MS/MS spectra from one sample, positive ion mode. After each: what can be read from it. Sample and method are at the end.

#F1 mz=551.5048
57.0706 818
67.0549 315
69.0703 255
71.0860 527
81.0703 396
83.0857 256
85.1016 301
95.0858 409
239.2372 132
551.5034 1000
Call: Composition C35H67O4+; not identified further. Class: Glycerolipids. (p = 1.00). Retention 9 s.

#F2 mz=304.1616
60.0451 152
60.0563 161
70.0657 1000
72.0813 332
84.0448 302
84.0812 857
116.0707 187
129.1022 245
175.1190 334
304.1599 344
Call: C11H22N5O5+; most likely C11H21N5O5 as [M+H]+. No structure assigned. (p = 0.90). Retention 23 s.
Candidates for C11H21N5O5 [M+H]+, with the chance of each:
- gamma-Glutamylarginine, N=C(N)NCCCC(NC(=O)CCC(N)C(=O)O)C(=O)O, p=10%
- none of these, p=90%

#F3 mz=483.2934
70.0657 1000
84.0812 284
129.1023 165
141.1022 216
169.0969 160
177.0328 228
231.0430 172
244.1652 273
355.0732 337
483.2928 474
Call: C22H39N6O6+; most likely C22H38N6O6 as [M+H]+. No structure assigned. (p = 0.96). Retention 25 s.
Candidates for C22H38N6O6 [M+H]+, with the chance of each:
- CC(N)C(=O)N1CCCC1C(=O)NC(C)C(=O)N1CCCC1C(=O)NC(CCCCN)C(=O)O (in silico), p=22%
- none of these, p=78%

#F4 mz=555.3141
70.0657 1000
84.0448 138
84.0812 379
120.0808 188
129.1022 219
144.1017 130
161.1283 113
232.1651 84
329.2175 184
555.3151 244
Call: Peaks explained: 129.1022 C6H13N2O+, 120.0808 C8H10N+, 84.0812 C5H10N+, 70.0657 C4H8N+. C25H43N6O8+; most likely C25H42N6O8 as [M+H]+. No structure assigned. (p = 0.94). Retention 35 s.
Candidates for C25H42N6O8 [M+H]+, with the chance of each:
- COC(=O)C(CCCCN)NC(=O)C(C)NC(=O)C1CCCN1C(=O)C(CCC(=O)O)NC(=O)C1CCCN1 (in silico), p=12%
- none of these, p=88%

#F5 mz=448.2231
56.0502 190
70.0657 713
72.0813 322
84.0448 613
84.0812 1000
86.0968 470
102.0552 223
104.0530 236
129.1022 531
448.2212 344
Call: Main product ions: 129.1022 C6H13N2O+, 84.0812 C5H10N+, 84.0448 C4H6NO+, 70.0657 C4H8N+. C18H34N5O6S+; most likely C18H33N5O6S as [M+H]+. No structure assigned. (p = 0.91). Retention 40 s.
Candidates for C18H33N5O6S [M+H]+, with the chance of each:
- CSCCC(NC(C)=O)C(=O)NC(CCC(N)=O)C(=O)NC(CCCCN)C(=O)O (in silico), p=19%
- none of these, p=81%

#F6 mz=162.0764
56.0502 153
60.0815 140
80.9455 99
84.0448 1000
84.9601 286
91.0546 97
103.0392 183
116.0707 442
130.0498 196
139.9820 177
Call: Composition C6H12NO4+; not identified further. May be an in-source fragment. (p = 1.00). Retention 64 s.

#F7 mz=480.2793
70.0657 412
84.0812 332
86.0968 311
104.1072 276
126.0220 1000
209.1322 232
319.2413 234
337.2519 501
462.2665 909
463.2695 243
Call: Composition C26H42NO5S+; not identified further. May be an in-source fragment. (p = 0.97). Retention 151 s.

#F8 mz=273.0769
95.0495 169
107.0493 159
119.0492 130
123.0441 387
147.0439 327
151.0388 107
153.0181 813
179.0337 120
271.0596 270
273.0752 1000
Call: Fragments: 153.0181 C7H5O4+, 147.0439 C9H7O2+, 123.0441 C7H7O2+, 119.0492 C8H7O+, 107.0493 C7H7O+, 95.0495 C6H7O+. C15H13O5+; most likely C15H12O5 as [M+H]+. No structure assigned. (p = 0.96). Retention 154 s.
Candidates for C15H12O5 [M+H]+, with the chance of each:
- naringenin, O=C1CC(c2ccc(O)cc2)Oc2cc(O)cc(O)c21, p=20%
- BIDD:ER0071, O=C1c2c(O)cc(O)cc2OCC1c1ccc(O)cc1, p=12%
- Naringenin chalcone, O=C(C=Cc1ccc(O)cc1)c1c(O)cc(O)cc1O, p=10%
- none of these, p=58%

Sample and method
Sample origin: Mus musculus
Instrument: Q Exactive Plus
Preparation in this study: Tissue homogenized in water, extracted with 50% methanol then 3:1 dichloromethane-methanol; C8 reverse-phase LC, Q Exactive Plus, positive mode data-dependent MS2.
Material: large intestine tissue
Treatment: vehicle
Intestine segment position: B
Health: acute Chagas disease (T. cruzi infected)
Time: 10 days of treatment
Project: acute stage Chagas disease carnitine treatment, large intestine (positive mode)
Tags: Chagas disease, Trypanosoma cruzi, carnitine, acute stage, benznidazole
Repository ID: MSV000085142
